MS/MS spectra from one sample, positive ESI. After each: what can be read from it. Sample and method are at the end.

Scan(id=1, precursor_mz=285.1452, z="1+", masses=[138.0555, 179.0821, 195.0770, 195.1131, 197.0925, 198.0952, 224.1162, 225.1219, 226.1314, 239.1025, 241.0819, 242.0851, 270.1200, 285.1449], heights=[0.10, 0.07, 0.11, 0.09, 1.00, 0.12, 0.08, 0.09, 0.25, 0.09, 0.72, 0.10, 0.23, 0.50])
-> Tentative: Palythene (C13H20N2O5, [M+H]+), N(C=CC)C1=C(OC)C(=NCC(=O)O)CC(O)(CO)C1, or a close isomer. Ambiguous: CCC=NC1=C(OC)C(=NCC(=O)O)CC(O)(CO)C1 fits too. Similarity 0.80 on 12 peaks. RT 0.4 min.
Annotated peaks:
- 285.1449 C13H21N2O5+ precursor
- 270.1200 C12H18N2O5+•
- 241.0819 C10H13N2O5+ loss of C3H8
- 239.1025 C11H15N2O4+ loss of C2H6O
- 226.1314 C11H18N2O3+•
- 197.0925 C9H13N2O3+ loss of C4H8O2
- 195.1131 C10H15N2O2+ loss of C3H6O3
- 179.0821 C9H11N2O2+ loss of C4H10O3
- 138.0555 C7H8NO2+ loss of C6H13NO3

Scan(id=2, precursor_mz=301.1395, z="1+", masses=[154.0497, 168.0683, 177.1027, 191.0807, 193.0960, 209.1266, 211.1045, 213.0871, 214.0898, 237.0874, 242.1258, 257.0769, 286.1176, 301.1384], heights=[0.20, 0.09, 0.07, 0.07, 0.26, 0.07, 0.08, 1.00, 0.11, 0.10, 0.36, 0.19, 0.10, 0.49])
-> Ion C13H21N2O6+, likely [M+H]+ of C13H20N2O6; structure open. Class: Carboxylic acids and derivatives. RT 0.5 min.
Candidates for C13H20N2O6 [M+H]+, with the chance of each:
- COC1=C(NC=CCO)CC(O)(CO)CC1=NCC(=O)O (in silico): 0.08
- CC=CNC1=C(OC)C(=NCC(=O)O)C(O)C(O)(CO)C1 (in silico): 0.03
- something else: 0.89
Annotated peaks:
- 301.1384 C13H21N2O6+ precursor
- 257.0769 C10H13N2O6+ loss of C3H8
- 242.1258 C11H18N2O4+•
- 237.0874 C11H13N2O4+ loss of C2H8O2
- 213.0871 C9H13N2O4+ loss of C4H8O2
- 193.0960 C10H13N2O2+ loss of C3H8O4
- 191.0807 C10H11N2O2+ loss of C3H10O4
- 177.1027 C10H13N2O+ loss of C3H8O5
- 154.0497 C7H8NO3+ loss of C6H13NO3

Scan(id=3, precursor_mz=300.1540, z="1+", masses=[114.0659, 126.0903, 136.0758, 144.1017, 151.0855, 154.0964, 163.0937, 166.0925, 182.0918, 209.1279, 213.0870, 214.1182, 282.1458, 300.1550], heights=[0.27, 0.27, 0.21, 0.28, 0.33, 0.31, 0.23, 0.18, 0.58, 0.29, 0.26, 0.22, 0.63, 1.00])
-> Level 4: C13H21N3O5 | [M+H]+. RT 0.7 min.
Annotated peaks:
- 300.1550 C13H22N3O5+ precursor
- 282.1458 C13H20N3O4+ loss of H2O
- 214.1182 C9H16N3O3+ loss of C4H6O2
- 213.0870 C9H13N2O4+ loss of C4H9NO
- 209.1279 C11H17N2O2+ loss of C2H5NO3
- 182.0918 C8H12N3O2+ loss of C5H10O3
- 154.0964 C7H12N3O+ loss of C6H10O4
- 151.0855 C8H11N2O+ loss of C5H11NO4
- 144.1017 C7H14NO2+ loss of C6H8N2O3
- 136.0758 C8H10NO+ loss of C5H12N2O4
- 126.0903 C7H12NO+ loss of C6H10N2O4
- 114.0659 C4H8N3O+ loss of C9H14O4

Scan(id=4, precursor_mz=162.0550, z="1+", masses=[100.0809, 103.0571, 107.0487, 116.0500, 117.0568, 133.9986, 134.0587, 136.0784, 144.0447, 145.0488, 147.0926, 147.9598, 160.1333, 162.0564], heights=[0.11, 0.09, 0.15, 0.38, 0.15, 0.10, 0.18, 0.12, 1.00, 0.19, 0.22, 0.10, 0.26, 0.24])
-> Ion C9H8NO2+, likely [M+H]+ of C9H7NO2; structure open. RT 0.7 min.
Candidates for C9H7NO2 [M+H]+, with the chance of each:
- Quinoline-4,8-diol, Oc1ccnc2c(O)cccc12: 0.07
- Jineol, Oc1cnc2c(O)cccc2c1: 0.05
- quinoline-2,6-diol, Oc1ccc2nc(O)ccc2c1: 0.04
- something else: 0.84
Annotated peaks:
- 162.0564 C9H8NO2+ precursor
- 144.0447 C9H6NO+ loss of H2O
- 117.0568 C8H7N+•
- 116.0500 C8H6N+ loss of CH2O2
- 107.0487 C7H7O+ loss of C2HNO

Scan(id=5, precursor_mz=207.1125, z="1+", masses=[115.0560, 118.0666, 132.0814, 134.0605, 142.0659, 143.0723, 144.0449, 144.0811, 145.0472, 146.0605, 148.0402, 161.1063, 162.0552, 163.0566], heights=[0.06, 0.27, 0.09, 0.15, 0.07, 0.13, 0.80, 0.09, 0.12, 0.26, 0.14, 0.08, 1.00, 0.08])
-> Ion C11H15N2O2+, likely [M+H]+ of C11H14N2O2; structure open. RT 0.8 min.
Annotated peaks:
- 162.0552 C9H8NO2+ loss of C2H7N
- 161.1063 C10H13N2+ loss of CH2O2
- 148.0402 C8H6NO2+ loss of C3H9N
- 146.0605 C9H8NO+ loss of C2H7NO
- 144.0811 C10H10N+ loss of CH5NO2
- 144.0449 C9H6NO+ loss of C2H9NO
- 143.0723 C10H9N+•
- 142.0659 C10H8N+ loss of CH7NO2
- 134.0605 C8H8NO+ loss of C3H7NO
- 132.0814 C9H10N+ loss of C2H5NO2

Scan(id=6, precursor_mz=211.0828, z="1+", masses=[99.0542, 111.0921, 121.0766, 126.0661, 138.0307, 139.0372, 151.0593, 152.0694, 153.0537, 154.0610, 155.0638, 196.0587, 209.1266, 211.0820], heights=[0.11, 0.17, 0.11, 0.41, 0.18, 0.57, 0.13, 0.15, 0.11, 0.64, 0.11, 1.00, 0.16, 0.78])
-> Ion formula C8H11N4O3+; adduct and structure open. Class: Imidazopyrimidines. RT 1.0 min.
Annotated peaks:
- 211.0820 C8H11N4O3+ precursor
- 196.0587 C7H8N4O3+•
- 154.0610 C6H8N3O2+ loss of C2H3NO
- 139.0372 C5H5N3O2+•
- 138.0307 C5H4N3O2+ loss of C3H7NO
- 126.0661 C5H8N3O+ loss of C3H3NO2
- 121.0766 C7H9N2+ loss of CH2N2O3
- 111.0921 C6H11N2+ loss of C2N2O3
- 99.0542 C4H7N2O+ loss of C4H4N2O2

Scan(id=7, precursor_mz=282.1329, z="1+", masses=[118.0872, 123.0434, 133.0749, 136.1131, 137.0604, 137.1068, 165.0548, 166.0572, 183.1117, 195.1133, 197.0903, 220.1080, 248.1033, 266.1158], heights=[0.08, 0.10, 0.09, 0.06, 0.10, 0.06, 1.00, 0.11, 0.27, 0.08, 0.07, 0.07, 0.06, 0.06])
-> Ion formula C14H20NO5+; adduct and structure open. RT 1.1 min.
Annotated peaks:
- 165.0548 C9H9O3+ loss of C5H11NO2
- 137.0604 C8H9O2+ loss of C6H11NO3
- 136.1131 C9H14N+ loss of C5H6O5
- 123.0434 C7H7O2+ loss of C7H13NO3
- 118.0872 C5H12NO2+ loss of C9H8O3

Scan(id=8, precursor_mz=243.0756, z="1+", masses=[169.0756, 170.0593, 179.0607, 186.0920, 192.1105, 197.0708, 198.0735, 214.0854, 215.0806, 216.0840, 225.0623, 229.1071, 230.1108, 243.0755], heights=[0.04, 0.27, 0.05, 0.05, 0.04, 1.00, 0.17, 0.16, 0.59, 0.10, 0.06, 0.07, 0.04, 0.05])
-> Ion C13H11N2O3+, likely [M+H]+ of C13H10N2O3; structure open. RT 1.5 min.
Candidates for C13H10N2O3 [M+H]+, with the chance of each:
- Cc1nc(C(=O)O)cc2c1[nH]c1ccc(O)cc12 (in silico): 0.08
- 5-(6-hydroxy-1H-indol-3-yl)-1H-pyrrole-2-carboxylic acid, O=C(O)c1ccc(-c2c[nH]c3cc(O)ccc23)[nH]1: 0.04
- Cc1nc(C(=O)O)cc2c1[nH]c1cc(O)ccc12 (in silico): 0.03
- 5-(4-hydroxy-1H-indol-3-yl)-1H-pyrrole-2-carboxylic acid, O=C(O)c1ccc(-c2c[nH]c3cccc(O)c23)[nH]1: 0.03
- something else: 0.82
Annotated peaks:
- 243.0755 C13H11N2O3+ precursor
- 215.0806 C12H11N2O2+ loss of CO
- 197.0708 C12H9N2O+ loss of CH2O2
- 179.0607 C12H7N2+ loss of CH2O2 + H2O
- 170.0593 C11H8NO+ loss of C2H3NO2
- 169.0756 C11H9N2+ loss of C2H2O3

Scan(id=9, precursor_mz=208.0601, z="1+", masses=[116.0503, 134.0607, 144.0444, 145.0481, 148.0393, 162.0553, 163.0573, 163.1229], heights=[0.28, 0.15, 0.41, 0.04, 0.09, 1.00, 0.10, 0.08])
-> Ion C10H10NO4+, likely [M+H]+ of C10H9NO4; structure open. RT 1.6 min.
Candidates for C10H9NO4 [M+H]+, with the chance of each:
- 2-(7-hydroxy-2-oxo-1,3-dihydroindol-3-yl)acetic acid, O=C(O)CC1C(=O)Nc2c(O)cccc21: 0.14
- 2-(6-hydroxy-2-oxo-1,3-dihydroindol-3-yl)acetic acid, O=C(O)CC1C(=O)Nc2cc(O)ccc21: 0.05
- 2-(5-hydroxy-2-oxo-1,3-dihydroindol-3-yl)acetic acid, O=C(O)CC1C(=O)Nc2ccc(O)cc21 (in silico): 0.03
- something else: 0.78
Annotated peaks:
- 162.0553 C9H8NO2+ loss of CH2O2
- 148.0393 C8H6NO2+ loss of C2H4O2
- 144.0444 C9H6NO+ loss of CH2O2 + H2O
- 134.0607 C8H8NO+ loss of C2H2O3
- 116.0503 C8H6N+ loss of C2H4O4

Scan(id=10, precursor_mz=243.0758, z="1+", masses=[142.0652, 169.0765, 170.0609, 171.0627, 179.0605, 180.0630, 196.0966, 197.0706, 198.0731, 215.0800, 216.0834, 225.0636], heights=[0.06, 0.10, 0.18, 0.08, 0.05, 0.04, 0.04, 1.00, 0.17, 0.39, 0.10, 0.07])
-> Ion C13H11N2O3+, likely [M+H]+ of C13H10N2O3; structure open. RT 2.0 min.
Candidates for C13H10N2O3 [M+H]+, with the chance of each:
- Cc1nc(C(=O)O)cc2c1[nH]c1ccc(O)cc12 (in silico): 0.08
- 5-(6-hydroxy-1H-indol-3-yl)-1H-pyrrole-2-carboxylic acid, O=C(O)c1ccc(-c2c[nH]c3cc(O)ccc23)[nH]1: 0.04
- Cc1nc(C(=O)O)cc2c1[nH]c1cc(O)ccc12 (in silico): 0.03
- 5-(4-hydroxy-1H-indol-3-yl)-1H-pyrrole-2-carboxylic acid, O=C(O)c1ccc(-c2c[nH]c3cccc(O)c23)[nH]1: 0.03
- something else: 0.82
Annotated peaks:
- 215.0800 C12H11N2O2+ loss of CO
- 197.0706 C12H9N2O+ loss of CH2O2
- 179.0605 C12H7N2+ loss of CH2O2 + H2O
- 170.0609 C11H8NO+ loss of C2H3NO2
- 169.0765 C11H9N2+ loss of C2H2O3
- 142.0652 C10H8N+ loss of C3H3NO3

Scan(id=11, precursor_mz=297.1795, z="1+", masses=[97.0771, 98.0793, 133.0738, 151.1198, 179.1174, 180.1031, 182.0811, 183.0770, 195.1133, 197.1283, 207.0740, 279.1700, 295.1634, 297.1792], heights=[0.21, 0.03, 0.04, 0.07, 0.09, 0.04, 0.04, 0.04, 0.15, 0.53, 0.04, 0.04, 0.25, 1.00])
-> Tentative composition C15H25N2O4+. RT 2.3 min.
Annotated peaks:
- 297.1792 C15H25N2O4+ precursor
- 279.1700 C15H23N2O3+ loss of H2O
- 197.1283 C10H17N2O2+ loss of C5H8O2
- 195.1133 C10H15N2O2+ loss of C5H10O2
- 183.0770 C8H11N2O3+ loss of C7H14O
- 182.0811 C9H12NO3+ loss of C6H13NO
- 180.1031 C10H14NO2+ loss of C5H11NO2
- 179.1174 C10H15N2O+ loss of C5H10O3
- 97.0771 C5H9N2+

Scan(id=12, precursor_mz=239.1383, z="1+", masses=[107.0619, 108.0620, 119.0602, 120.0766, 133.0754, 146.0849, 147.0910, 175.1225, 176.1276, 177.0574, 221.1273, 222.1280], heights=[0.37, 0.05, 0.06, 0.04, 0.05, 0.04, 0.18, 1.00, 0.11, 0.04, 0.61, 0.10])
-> Ion C12H19N2O3+, likely [M+H]+ of C12H18N2O3; structure open. RT 2.3 min.
Annotated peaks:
- 221.1273 C12H17N2O2+ loss of H2O
- 175.1225 C11H15N2+ loss of CH2O2 + H2O
- 147.0910 C9H11N2+ loss of C3H8O3
- 133.0754 C8H9N2+ loss of C4H10O3
- 119.0602 C7H7N2+ loss of C5H12O3

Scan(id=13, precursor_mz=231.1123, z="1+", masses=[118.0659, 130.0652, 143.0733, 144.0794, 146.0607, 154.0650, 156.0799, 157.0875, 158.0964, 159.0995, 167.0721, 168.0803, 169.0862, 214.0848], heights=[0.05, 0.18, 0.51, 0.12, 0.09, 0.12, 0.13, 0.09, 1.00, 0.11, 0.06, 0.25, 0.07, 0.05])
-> [M+H]+, C13H14N2O2, CC1NC(C(=O)O)Cc2c1[nH]c1ccccc21, Tetrahydroharman-3-carboxylic acid [level 2]. RT 2.5 min.
Annotated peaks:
- 214.0848 C13H12NO2+ loss of NH3
- 168.0803 C12H10N+ loss of CH5NO2
- 158.0964 C11H12N+ loss of C2H3NO2
- 156.0799 C11H10N+ loss of C2H5NO2
- 154.0650 C11H8N+ loss of C2H7NO2
- 146.0607 C9H8NO+ loss of C4H7NO
- 143.0733 C10H9N+•
- 130.0652 C9H8N+ indolylmethyl (quinolinium)
- 118.0659 C8H8N+ loss of C5H7NO2

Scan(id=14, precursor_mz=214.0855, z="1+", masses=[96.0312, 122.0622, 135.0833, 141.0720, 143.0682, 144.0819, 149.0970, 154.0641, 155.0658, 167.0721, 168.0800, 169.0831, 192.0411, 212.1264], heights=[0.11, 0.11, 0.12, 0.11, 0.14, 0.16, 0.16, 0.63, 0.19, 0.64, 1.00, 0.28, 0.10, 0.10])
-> Ion C13H12NO2+, likely [M+H]+ of C13H11NO2; structure open. RT 2.5 min.
Candidates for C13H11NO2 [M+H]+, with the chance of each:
- 2,3-dihydro-1H-cyclopenta[b]quinoline-9-carboxylic acid, O=C(O)c1c2c(nc3ccccc13)CCC2: 0.14
- something else: 0.86
Annotated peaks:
- 168.0800 C12H10N+ loss of CH2O2
- 167.0721 C12H9N+•
- 154.0641 C11H8N+ loss of C2H4O2
- 144.0819 C10H10N+ loss of C3H2O2

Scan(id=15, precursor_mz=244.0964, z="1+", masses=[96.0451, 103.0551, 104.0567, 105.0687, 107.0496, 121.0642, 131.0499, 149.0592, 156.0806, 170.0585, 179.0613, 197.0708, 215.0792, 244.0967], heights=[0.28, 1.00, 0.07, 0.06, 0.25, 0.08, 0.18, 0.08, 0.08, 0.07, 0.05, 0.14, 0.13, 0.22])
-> Ion C14H14NO3+, likely [M+H]+ of C14H13NO3; structure open. RT 2.6 min.
Annotated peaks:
- 244.0967 C14H14NO3+ precursor
- 156.0806 C11H10N+ loss of C3H4O3
- 149.0592 C9H9O2+ loss of C5H5NO
- 131.0499 C9H7O+ loss of C5H7NO2
- 121.0642 C8H9O+ loss of C6H5NO2
- 107.0496 C7H7O+ loss of C7H7NO2
- 103.0551 C8H7+ loss of C6H7NO3
- 96.0451 C5H6NO+ loss of C9H8O2

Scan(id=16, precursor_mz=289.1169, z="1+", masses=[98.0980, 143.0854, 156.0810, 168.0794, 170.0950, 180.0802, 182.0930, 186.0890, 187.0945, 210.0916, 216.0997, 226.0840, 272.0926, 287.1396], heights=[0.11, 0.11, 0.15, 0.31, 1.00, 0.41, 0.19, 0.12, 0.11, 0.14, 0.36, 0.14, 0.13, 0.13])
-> Ion C15H17N2O4+, likely [M+H]+ of C15H16N2O4; structure open. RT 2.7 min.
Candidates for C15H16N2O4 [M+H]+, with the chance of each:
- O=C(O)CCC1NC(C(=O)O)Cc2c1[nH]c1ccccc21: 0.49
- O=C(O)CCC1(C(=O)O)NCCc2c1[nH]c1ccccc21: 0.09
- something else: 0.42
Annotated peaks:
- 272.0926 C15H14NO4+ loss of NH3
- 210.0916 C14H12NO+ loss of CH5NO3
- 182.0930 C10H14O3+•
- 180.0802 C13H10N+ loss of C2H7NO4
- 168.0794 C9H12O3+•
- 156.0810 C11H10N+ loss of C4H7NO4
- 143.0854 C11H11+ loss of C4H6N2O4

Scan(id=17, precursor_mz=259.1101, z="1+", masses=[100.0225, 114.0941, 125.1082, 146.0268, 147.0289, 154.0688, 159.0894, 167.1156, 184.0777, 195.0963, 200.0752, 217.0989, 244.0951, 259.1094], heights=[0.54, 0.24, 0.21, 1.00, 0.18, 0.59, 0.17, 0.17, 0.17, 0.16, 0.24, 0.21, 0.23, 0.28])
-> Tentative composition C11H19N2O3S+. RT 2.7 min.
Annotated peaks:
- 259.1094 C11H19N2O3S+ precursor
- 200.0752 C9H14NO2S+ loss of C2H5NO
- 195.0963 C10H15N2S+ loss of CH2O2 + H2O
- 184.0777 C9H14NOS+ loss of C2H5NO2
- 154.0688 C8H12NS+ loss of C3H7NO3
- 146.0268 C5H8NO2S+ loss of C6H11NO
- 125.1082 C7H13N2+ loss of C4H6O3S
- 100.0225 C4H6NS+ loss of C7H13NO3

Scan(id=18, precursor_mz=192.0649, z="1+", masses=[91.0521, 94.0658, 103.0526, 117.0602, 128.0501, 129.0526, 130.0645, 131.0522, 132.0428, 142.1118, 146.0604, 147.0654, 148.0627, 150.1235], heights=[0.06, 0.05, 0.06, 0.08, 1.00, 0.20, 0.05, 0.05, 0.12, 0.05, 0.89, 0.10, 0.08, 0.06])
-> Ion formula C10H10NO3+; adduct and structure open. This ion alone may not settle the call. RT 2.7 min.
Annotated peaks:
- 146.0604 C9H8NO+ loss of CH2O2
- 130.0645 C9H8N+ loss of CH2O3
- 128.0501 C9H6N+ loss of CH2O2 + H2O
- 94.0658 C6H8N+ loss of C4H2O3

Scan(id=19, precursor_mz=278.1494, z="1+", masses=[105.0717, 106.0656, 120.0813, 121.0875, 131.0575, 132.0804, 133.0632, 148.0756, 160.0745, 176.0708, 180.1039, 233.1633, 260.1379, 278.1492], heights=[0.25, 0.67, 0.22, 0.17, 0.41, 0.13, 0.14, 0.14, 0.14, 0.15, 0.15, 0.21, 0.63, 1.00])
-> Tentative composition C14H20N3O3+. RT 2.8 min.
Annotated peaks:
- 278.1492 C14H20N3O3+ precursor
- 260.1379 C14H18N3O2+ loss of H2O
- 176.0708 C10H10NO2+ loss of C4H10N2O
- 160.0745 C10H10NO+ loss of C4H10N2O2
- 148.0756 C9H10NO+ loss of C5H10N2O2
- 133.0632 C7H7N3+•
- 132.0804 C9H10N+ loss of C5H10N2O3
- 121.0875 C8H11N+•
- 120.0813 C8H10N+ loss of C6H10N2O3
- 106.0656 C7H8N+ loss of C7H12N2O3

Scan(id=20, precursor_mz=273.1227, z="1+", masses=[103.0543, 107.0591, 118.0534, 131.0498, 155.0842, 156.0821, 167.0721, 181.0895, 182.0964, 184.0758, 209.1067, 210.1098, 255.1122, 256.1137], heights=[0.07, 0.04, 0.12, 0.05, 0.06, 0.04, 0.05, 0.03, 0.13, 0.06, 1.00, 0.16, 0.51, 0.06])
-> Ion C15H17N2O3+, likely [M+H]+ of C15H16N2O3; structure open. RT 2.8 min.
Annotated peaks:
- 255.1122 C15H15N2O2+ loss of H2O
- 209.1067 C14H13N2+ loss of CH2O2 + H2O
- 184.0758 C12H10NO+ loss of C3H7NO2
- 182.0964 C13H12N+ loss of C2H5NO3
- 131.0498 C9H7O+ loss of C6H10N2O2
- 118.0534 C7H6N2+•
- 103.0543 C8H7+ loss of C7H10N2O3

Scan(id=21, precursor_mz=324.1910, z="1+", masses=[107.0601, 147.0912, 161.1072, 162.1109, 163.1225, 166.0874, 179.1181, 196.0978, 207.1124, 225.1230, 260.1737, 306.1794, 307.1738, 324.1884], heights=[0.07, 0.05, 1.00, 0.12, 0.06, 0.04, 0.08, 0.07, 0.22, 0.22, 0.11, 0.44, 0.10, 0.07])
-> Tentative composition C16H26N3O4+. RT 2.8 min.
Annotated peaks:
- 306.1794 C16H24N3O3+ loss of H2O
- 225.1230 C11H17N2O3+ loss of C5H9NO
- 207.1124 C11H15N2O2+ loss of C5H11NO2
- 196.0978 C10H14NO3+ loss of C6H12N2O
- 179.1181 C10H15N2O+ loss of C6H11NO3
- 166.0874 C9H12NO2+ loss of C7H14N2O2
- 163.1225 C10H15N2+ loss of C6H11NO4
- 161.1072 C10H13N2+ loss of C6H13NO4
- 147.0912 C9H11N2+ loss of C7H15NO4
- 107.0601 C6H7N2+

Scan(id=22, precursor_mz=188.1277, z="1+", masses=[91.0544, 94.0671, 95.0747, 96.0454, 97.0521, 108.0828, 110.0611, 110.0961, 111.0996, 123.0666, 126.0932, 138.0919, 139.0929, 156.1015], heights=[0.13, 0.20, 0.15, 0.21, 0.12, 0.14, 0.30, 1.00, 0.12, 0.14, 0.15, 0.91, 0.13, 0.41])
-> Ion C9H18NO3+, likely [M+H]+ of C9H17NO3; structure open. RT 3.2 min.
Annotated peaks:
- 156.1015 C8H14NO2+ loss of CH4O
- 138.0919 C8H12NO+ loss of CH6O2
- 110.0961 C7H12N+ loss of C2H6O3
- 110.0611 C6H8NO+ loss of C3H10O2
- 96.0454 C5H6NO+ loss of C4H12O2
- 91.0544 C7H7+ loss of C2H11NO3

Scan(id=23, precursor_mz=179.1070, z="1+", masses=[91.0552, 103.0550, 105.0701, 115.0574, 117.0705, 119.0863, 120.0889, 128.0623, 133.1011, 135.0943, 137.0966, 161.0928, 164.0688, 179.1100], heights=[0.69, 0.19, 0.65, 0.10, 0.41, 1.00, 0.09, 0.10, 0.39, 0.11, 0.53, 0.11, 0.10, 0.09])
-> Ion formula C11H15O2+; adduct and structure open. RT 3.4 min.
Annotated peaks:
- 137.0966 C9H13O+ loss of C2H2O
- 133.1011 C10H13+ loss of CH2O2
- 128.0623 C10H8+•
- 119.0863 C9H11+ loss of C2H4O2
- 117.0705 C9H9+ loss of C2H6O2
- 105.0701 C8H9+ loss of C3H6O2
- 103.0550 C8H7+ loss of C3H8O2
- 91.0552 C7H7+ loss of C4H8O2

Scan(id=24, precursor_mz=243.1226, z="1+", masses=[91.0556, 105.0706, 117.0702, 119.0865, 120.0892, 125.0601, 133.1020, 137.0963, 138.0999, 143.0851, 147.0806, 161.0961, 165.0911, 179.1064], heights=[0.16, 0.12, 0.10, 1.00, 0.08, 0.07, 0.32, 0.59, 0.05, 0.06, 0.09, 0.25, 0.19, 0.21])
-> Ion formula C12H19O5+; adduct and structure open. RT 3.4 min.
Annotated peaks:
- 179.1064 C11H15O2+ loss of CH2O2 + H2O
- 165.0911 C10H13O2+ loss of C2H6O3
- 161.0961 C11H13O+ loss of CH6O4
- 147.0806 C10H11O+ loss of C2H8O4
- 143.0851 C11H11+ loss of CH8O5
- 137.0963 C9H13O+ loss of C3H6O4
- 133.1020 C10H13+ loss of C2H6O5
- 125.0601 C7H9O2+ loss of C5H10O3
- 119.0865 C9H11+ loss of C3H8O5
- 117.0702 C9H9+ loss of C3H10O5
- 105.0706 C8H9+ loss of C4H10O5

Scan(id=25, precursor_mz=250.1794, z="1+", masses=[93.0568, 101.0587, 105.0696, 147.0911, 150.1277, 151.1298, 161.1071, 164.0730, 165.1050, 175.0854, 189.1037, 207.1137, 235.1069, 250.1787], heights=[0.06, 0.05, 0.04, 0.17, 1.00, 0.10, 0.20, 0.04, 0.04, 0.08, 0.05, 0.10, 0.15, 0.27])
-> Ion formula C15H24NO2+; adduct and structure open. RT 3.6 min.
Candidates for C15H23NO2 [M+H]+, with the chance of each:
- N-(4-butylphenyl)-5-hydroxypentanamide, CCCCc1ccc(NC(=O)CCCCO)cc1: 0.34
- something else: 0.66
Annotated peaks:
- 250.1787 C15H24NO2+ precursor
- 150.1277 C10H16N+ loss of C5H8O2
- 105.0696 C8H9+ loss of C7H15NO2
- 101.0587 C5H9O2+ loss of C10H15N

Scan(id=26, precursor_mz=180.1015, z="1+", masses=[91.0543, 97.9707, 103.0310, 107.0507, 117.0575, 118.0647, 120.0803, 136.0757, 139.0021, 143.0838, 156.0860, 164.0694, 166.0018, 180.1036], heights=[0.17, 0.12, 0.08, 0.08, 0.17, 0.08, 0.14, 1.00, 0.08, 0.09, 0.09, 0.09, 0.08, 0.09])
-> Ion formula C10H14NO2+; adduct and structure open. May be an in-source fragment. RT 4.1 min.
Annotated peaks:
- 180.1036 C10H14NO2+ precursor
- 136.0757 C8H10NO+ loss of C2H4O
- 120.0803 C8H10N+ loss of C2H4O2
- 118.0647 C8H8N+ loss of C2H6O2
- 117.0575 C8H7N+•
- 91.0543 C7H7+ loss of C3H7NO2

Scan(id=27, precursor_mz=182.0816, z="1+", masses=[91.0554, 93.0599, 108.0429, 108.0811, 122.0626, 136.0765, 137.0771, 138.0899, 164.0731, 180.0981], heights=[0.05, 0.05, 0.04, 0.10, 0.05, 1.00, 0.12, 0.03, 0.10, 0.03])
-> Ion C9H12NO3+, likely [M+H]+ of C9H11NO3; structure open. RT 4.1 min.
Annotated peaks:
- 136.0765 C8H10NO+ loss of CH2O2
- 108.0811 C7H10N+ loss of C2H2O3
- 91.0554 C7H7+ loss of C2H5NO3

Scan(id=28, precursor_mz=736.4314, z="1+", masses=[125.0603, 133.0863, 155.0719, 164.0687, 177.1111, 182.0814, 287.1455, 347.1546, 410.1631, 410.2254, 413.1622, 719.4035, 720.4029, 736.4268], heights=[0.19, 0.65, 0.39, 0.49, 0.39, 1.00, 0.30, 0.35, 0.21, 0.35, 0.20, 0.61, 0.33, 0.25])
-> Ion formula C32H66NO17+; adduct and structure open. RT 4.1 min.
Annotated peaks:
- 736.4268 C32H66NO17+ precursor
- 720.4029 C31H62NO17+ loss of CH4
- 719.4035 C32H63O17+ loss of NH3
- 347.1546 C12H27O11+
- 182.0814 C9H12NO3+
- 177.1111 C8H17O4+
- 155.0719 C11H9N+•
- 133.0863 C6H13O3+
- 125.0603 C7H9O2+

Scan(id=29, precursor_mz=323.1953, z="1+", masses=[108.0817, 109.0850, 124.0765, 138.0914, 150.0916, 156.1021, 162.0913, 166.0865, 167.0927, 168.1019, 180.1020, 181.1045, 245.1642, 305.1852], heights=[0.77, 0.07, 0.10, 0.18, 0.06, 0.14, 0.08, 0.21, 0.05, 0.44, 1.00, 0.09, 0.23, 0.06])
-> Tentative composition C17H27N2O4+. RT 4.6 min.
Annotated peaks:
- 305.1852 C17H25N2O3+ loss of H2O
- 245.1642 C15H21N2O+ loss of C2H6O3
- 180.1020 C10H14NO2+ loss of C7H13NO2
- 168.1019 C9H14NO2+ loss of C8H13NO2
- 166.0865 C9H12NO2+ loss of C8H15NO2
- 162.0913 C10H12NO+ loss of C7H15NO3
- 156.1021 C8H14NO2+ loss of C9H13NO2
- 150.0916 C9H12NO+ loss of C8H15NO3
- 138.0914 C8H12NO+ loss of C9H15NO3
- 124.0765 C7H10NO+ loss of C10H17NO3
- 108.0817 C7H10N+

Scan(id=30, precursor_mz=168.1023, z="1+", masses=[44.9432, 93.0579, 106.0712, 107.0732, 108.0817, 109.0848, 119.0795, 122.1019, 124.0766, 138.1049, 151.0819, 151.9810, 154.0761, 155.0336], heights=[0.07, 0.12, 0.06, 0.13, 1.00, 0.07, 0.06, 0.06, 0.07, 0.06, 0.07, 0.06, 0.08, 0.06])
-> Ion C9H14NO2+, likely [M+H]+ of C9H13NO2; structure open. RT 4.6 min.
Annotated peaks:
- 124.0766 C7H10NO+ loss of C2H4O
- 108.0817 C7H10N+ loss of C2H4O2
- 107.0732 C7H9N+•
- 93.0579 C6H7N+•

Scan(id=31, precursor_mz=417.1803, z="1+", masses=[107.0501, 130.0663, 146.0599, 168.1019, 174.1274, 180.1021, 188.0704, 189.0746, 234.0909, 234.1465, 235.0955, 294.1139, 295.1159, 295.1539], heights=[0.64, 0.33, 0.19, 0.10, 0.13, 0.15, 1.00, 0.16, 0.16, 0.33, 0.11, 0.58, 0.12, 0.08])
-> Ion C25H25N2O4+, likely [M+H]+ of C25H24N2O4; structure open. RT 4.9 min.
Annotated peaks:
- 294.1139 C18H16NO3+ loss of C7H9NO
- 235.0955 C13H15O4+ loss of C12H10N2
- 234.0909 C16H12NO+ loss of C9H13NO3
- 188.0704 C11H10NO2+
- 180.1021 C10H14NO2+
- 174.1274 C12H16N+
- 168.1019 C9H14NO2+
- 146.0599 C9H8NO+
- 130.0663 C9H8N+
- 107.0501 C7H7O+

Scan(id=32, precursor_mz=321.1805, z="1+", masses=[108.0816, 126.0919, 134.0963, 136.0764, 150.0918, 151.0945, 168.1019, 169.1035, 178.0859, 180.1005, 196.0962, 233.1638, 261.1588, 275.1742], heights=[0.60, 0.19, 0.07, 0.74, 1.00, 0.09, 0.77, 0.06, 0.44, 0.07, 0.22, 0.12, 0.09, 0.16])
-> Ion formula C17H25N2O4+; adduct and structure open. RT 4.9 min.
Annotated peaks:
- 275.1742 C16H23N2O2+ loss of CH2O2
- 261.1588 C15H21N2O2+ loss of C2H4O2
- 233.1638 C14H21N2O+ loss of C3H4O3
- 196.0962 C10H14NO3+ loss of C7H11NO
- 178.0859 C10H12NO2+ loss of C7H13NO2
- 168.1019 C9H14NO2+ loss of C8H11NO2
- 150.0918 C9H12NO+ loss of C8H13NO3
- 136.0764 C8H10NO+ loss of C9H15NO3
- 134.0963 C9H12N+ loss of C8H13NO4
- 126.0919 C7H12NO+ loss of C10H13NO3
- 108.0816 C7H10N+

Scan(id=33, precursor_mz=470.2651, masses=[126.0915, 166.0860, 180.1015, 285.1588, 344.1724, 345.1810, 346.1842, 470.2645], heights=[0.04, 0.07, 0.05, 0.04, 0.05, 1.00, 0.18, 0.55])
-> No annotation. RT 4.9 min.

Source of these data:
Species: Homo sapiens
Instrument: maXis
Material: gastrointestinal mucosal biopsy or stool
Method: aqueous extract, maXis
Dataset: Human dataset
